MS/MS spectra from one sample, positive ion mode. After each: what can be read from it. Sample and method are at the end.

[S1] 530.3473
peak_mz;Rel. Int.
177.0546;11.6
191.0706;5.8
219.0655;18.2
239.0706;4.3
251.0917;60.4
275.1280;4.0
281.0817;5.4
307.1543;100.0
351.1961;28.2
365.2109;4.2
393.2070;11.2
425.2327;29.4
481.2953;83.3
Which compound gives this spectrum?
No annotation. RT = 11.0 min

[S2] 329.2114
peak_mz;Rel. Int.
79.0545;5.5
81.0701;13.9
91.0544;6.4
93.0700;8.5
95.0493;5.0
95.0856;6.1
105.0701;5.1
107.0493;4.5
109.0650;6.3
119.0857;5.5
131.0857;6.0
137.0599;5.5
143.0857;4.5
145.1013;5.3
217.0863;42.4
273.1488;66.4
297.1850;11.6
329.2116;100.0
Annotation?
Ion formula C21H29O3+; adduct and structure open. RT = 10.7 min.
Fragment ions: m/z 79.0545 C6H7+; m/z 81.0701 C6H9+; m/z 91.0544 C7H7+; m/z 93.0700 C7H9+; m/z 95.0493 C6H7O+; m/z 95.0856 C7H11+; m/z 105.0701 C8H9+; m/z 107.0493 C7H7O+; m/z 109.0650 C7H9O+; m/z 119.0857 C9H11+; m/z 131.0857 C10H11+; m/z 137.0599 C8H9O2+; m/z 143.0857 C11H11+; m/z 145.1013 C11H13+; m/z 217.0863 C13H13O3+; m/z 273.1488 C17H21O3+ (loss of C4H8); m/z 297.1850 C20H25O2+ (loss of CH4O); m/z 329.2116 C21H29O3+ precursor

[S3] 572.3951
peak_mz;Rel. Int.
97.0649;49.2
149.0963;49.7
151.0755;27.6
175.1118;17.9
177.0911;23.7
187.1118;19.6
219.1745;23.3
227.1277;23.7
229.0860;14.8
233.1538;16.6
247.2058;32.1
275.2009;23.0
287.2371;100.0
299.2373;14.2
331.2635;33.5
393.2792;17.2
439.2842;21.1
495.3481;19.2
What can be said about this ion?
Ion C34H54NO6+, likely [M+NH4]+ of C34H50O6; structure open. RT = 11.3 min.
Fragment ions: m/z 97.0649 C6H9O+; m/z 149.0963 C10H13O+; m/z 151.0755 C9H11O2+; m/z 175.1118 C12H15O+; m/z 177.0911 C11H13O2+; m/z 187.1118 C13H15O+; m/z 219.1745 C15H23O+; m/z 227.1277 C12H19O4+; m/z 229.0860 C14H13O3+; m/z 233.1538 C15H21O2+; m/z 247.2058 C17H27O+; m/z 275.2009 C18H27O2+; m/z 287.2371 C20H31O+; m/z 299.2373 C21H31O+; m/z 331.2635 C22H35O2+; m/z 393.2792 C27H37O2+; m/z 439.2842 C28H39O4+; m/z 495.3481 C32H47O4+ (loss of C2H7NO2)

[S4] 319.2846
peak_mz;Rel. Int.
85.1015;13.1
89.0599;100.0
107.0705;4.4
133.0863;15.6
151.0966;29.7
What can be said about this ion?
Triethylene Glycol Monododecyl Ether, C18H38O4, [M+H]+, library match (level 2). SMILES C(COCCOCCCCCCCCCCCC)OCCO Chain, branch and double-bond positions are not determined. RT = 11.8 min.
Fragment ions: m/z 85.1015 C6H13+; m/z 107.0705 C4H11O3+; m/z 151.0966 C6H15O4+

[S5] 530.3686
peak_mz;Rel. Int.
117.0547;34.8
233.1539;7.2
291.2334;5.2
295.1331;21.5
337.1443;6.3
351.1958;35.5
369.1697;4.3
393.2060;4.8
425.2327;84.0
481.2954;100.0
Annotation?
Unassigned. RT = 10.8 min

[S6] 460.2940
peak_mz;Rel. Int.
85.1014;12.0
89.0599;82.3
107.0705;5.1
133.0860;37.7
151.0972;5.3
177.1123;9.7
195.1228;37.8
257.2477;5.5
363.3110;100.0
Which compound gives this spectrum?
Ion C20H46NO8S+, likely [M+NH4]+ of C20H42O8S; structure open. Class: Organic sulfuric acids and derivatives. RT = 11.8 min.
Candidates for C20H42O8S [M+NH4]+, with the chance of each: CCCCCCCCCCCCOCCOCCOCCOCCOS(=O)(=O)O (30%); not listed (70%)
Fragment ions: m/z 85.1014 C6H13+; m/z 89.0599 C4H9O2+; m/z 107.0705 C4H11O3+; m/z 133.0860 C6H13O3+; m/z 151.0972 C6H15O4+; m/z 177.1123 C8H17O4+; m/z 195.1228 C8H19O5+; m/z 257.2477 C16H33O2+; m/z 363.3110 C20H43O5+ (loss of H3NO3S)

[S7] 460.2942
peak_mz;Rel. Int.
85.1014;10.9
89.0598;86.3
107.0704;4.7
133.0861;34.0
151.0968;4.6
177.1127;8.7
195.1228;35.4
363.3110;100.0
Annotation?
Ion C20H46NO8S+, likely [M+NH4]+ of C20H42O8S; structure open. Class: Organic sulfuric acids and derivatives. RT = 12.0 min.
Candidates for C20H42O8S [M+NH4]+, with the chance of each: CCCCCCCCCCCCOCCOCCOCCOCCOS(=O)(=O)O (30%); not listed (70%)
Fragment ions: m/z 85.1014 C6H13+; m/z 89.0598 C4H9O2+; m/z 107.0704 C4H11O3+; m/z 133.0861 C6H13O3+; m/z 151.0968 C6H15O4+; m/z 177.1127 C8H17O4+; m/z 195.1228 C8H19O5+; m/z 363.3110 C20H43O5+ (loss of H3NO3S)

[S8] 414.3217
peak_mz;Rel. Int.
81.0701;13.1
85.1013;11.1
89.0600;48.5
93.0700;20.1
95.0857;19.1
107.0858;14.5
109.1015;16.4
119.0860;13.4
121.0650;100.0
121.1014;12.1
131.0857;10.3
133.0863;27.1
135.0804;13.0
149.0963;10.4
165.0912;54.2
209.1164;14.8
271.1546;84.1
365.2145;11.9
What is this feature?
Ion formula C23H44NO5+; adduct and structure open. RT = 10.7 min.
Fragment ions: m/z 81.0701 C6H9+; m/z 85.1013 C6H13+; m/z 93.0700 C7H9+; m/z 95.0857 C7H11+; m/z 107.0858 C8H11+; m/z 109.1015 C8H13+; m/z 119.0860 C9H11+; m/z 121.0650 C8H9O+; m/z 121.1014 C9H13+; m/z 131.0857 C10H11+; m/z 135.0804 C9H11O+; m/z 149.0963 C10H13O+; m/z 165.0912 C10H13O2+; m/z 271.1546 C14H23O5+

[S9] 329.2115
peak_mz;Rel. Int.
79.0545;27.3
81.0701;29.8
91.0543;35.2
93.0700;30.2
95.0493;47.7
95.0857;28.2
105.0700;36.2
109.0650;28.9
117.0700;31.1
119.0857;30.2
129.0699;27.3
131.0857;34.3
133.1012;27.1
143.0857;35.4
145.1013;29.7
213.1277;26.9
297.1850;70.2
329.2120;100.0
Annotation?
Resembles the [M+H]+ spectrum of 9-hydroxy-1,4a-dimethyl-7-propan-2-yl-2,3,4,9,10,10a-hexahydrophenanthrene-1-carboxylic acid (CC(C)c1ccc2c(c1)C(O)CC1C(C)(C(=O)O)CCCC21C, m/z 317.2111); the precursor differs by +C. Formula C21H28O3, [M+H]+. Treat the relationship as a lead only. RT = 10.5 min.
Fragment ions: m/z 79.0545 C6H7+; m/z 81.0701 C6H9+; m/z 91.0543 C7H7+; m/z 93.0700 C7H9+; m/z 95.0493 C6H7O+; m/z 95.0857 C7H11+; m/z 105.0700 C8H9+; m/z 117.0700 C9H9+; m/z 119.0857 C9H11+; m/z 129.0699 C10H9+; m/z 131.0857 C10H11+; m/z 133.1012 C10H13+; m/z 143.0857 C11H11+; m/z 145.1013 C11H13+; m/z 213.1277 C15H17O+; m/z 329.2120 C21H29O3+ precursor

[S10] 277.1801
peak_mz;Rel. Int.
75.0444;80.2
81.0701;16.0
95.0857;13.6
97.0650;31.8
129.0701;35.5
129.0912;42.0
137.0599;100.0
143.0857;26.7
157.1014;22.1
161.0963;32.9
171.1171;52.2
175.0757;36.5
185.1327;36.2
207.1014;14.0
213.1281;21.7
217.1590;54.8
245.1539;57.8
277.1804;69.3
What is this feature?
Ion formula C17H25O3+; adduct and structure open. RT = 10.6 min.
Fragment ions: m/z 75.0444 C3H7O2+; m/z 81.0701 C6H9+; m/z 95.0857 C7H11+; m/z 97.0650 C6H9O+; m/z 129.0701 C10H9+; m/z 129.0912 C7H13O2+; m/z 137.0599 C8H9O2+; m/z 143.0857 C11H11+; m/z 157.1014 C12H13+; m/z 161.0963 C11H13O+; m/z 171.1171 C13H15+; m/z 175.0757 C11H11O2+; m/z 185.1327 C14H17+ (loss of C3H8O3); m/z 207.1014 C12H15O3+ (loss of C5H10); m/z 213.1281 C15H17O+ (loss of C2H8O2); m/z 217.1590 C15H21O+ (loss of C2H4O2); m/z 245.1539 C16H21O2+ (loss of CH4O); m/z 277.1804 C17H25O3+ precursor

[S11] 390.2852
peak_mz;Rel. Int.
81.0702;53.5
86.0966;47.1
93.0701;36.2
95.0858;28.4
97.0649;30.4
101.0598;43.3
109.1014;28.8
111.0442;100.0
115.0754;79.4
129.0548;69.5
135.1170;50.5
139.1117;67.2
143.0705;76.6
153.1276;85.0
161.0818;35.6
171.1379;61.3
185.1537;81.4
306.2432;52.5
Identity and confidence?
Ion formula C20H40NO6+; adduct and structure open. Class: Fatty Acyls. RT = 10.7 min.
Fragment ions: m/z 81.0702 C6H9+; m/z 93.0701 C7H9+; m/z 95.0858 C7H11+; m/z 97.0649 C6H9O+; m/z 101.0598 C5H9O2+; m/z 109.1014 C8H13+; m/z 111.0442 C6H7O2+; m/z 115.0754 C6H11O2+; m/z 129.0548 C6H9O3+; m/z 135.1170 C10H15+; m/z 139.1117 C9H15O+; m/z 143.0705 C7H11O3+; m/z 153.1276 C10H17O+; m/z 161.0818 C7H13O4+; m/z 171.1379 C10H19O2+; m/z 185.1537 C11H21O2+; m/z 306.2432 C19H32NO2+ (loss of CH8O4)

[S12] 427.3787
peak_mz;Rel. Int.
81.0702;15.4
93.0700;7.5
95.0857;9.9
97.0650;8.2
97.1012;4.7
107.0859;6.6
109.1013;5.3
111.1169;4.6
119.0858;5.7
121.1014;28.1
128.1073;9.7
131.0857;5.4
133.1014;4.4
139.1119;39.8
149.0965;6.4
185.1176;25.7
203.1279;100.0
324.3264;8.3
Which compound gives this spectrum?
Ion C26H51O4+, likely [M+H]+ of C26H50O4; structure open. Class: Fatty Acyls. RT = 10.6 min.
Candidates for C26H50O4 [M+H]+, with the chance of each: bis (2ethylhexyl) sebacate, CCCCC(CC)COC(=O)CCCCCCCCC(=O)OCC(CC)CCCC (23%); Dioctyl sebacate, CCCCCCCCOC(=O)CCCCCCCCC(=O)OCCCCCCCC (9%); 10-O-(2-ethylhexyl) 1-O-octyl decanedioate, CCCCCCCCOC(=O)CCCCCCCCC(=O)OCC(CC)CCCC (5%); bis(6-methylheptyl) decanedioate, CC(C)CCCCCOC(=O)CCCCCCCCC(=O)OCCCCCC(C)C (4%); not listed (59%)
Fragment ions: m/z 81.0702 C6H9+; m/z 93.0700 C7H9+; m/z 95.0857 C7H11+; m/z 97.0650 C6H9O+; m/z 97.1012 C7H13+; m/z 107.0859 C8H11+; m/z 109.1013 C8H13+; m/z 111.1169 C8H15+; m/z 119.0858 C9H11+; m/z 121.1014 C9H13+; m/z 131.0857 C10H11+; m/z 133.1014 C10H13+; m/z 139.1119 C9H15O+; m/z 149.0965 C10H13O+; m/z 185.1176 C10H17O3+; m/z 203.1279 C10H19O4+

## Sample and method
Source given for the study: Ocean Environmental Samples
Mass spectrometer: Q Exactive
Study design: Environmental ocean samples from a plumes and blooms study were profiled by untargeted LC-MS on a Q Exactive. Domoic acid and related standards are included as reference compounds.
Method: Q Exactive LC-MS
Title: 220420 PlumesBlooms EnvMetabOrbi
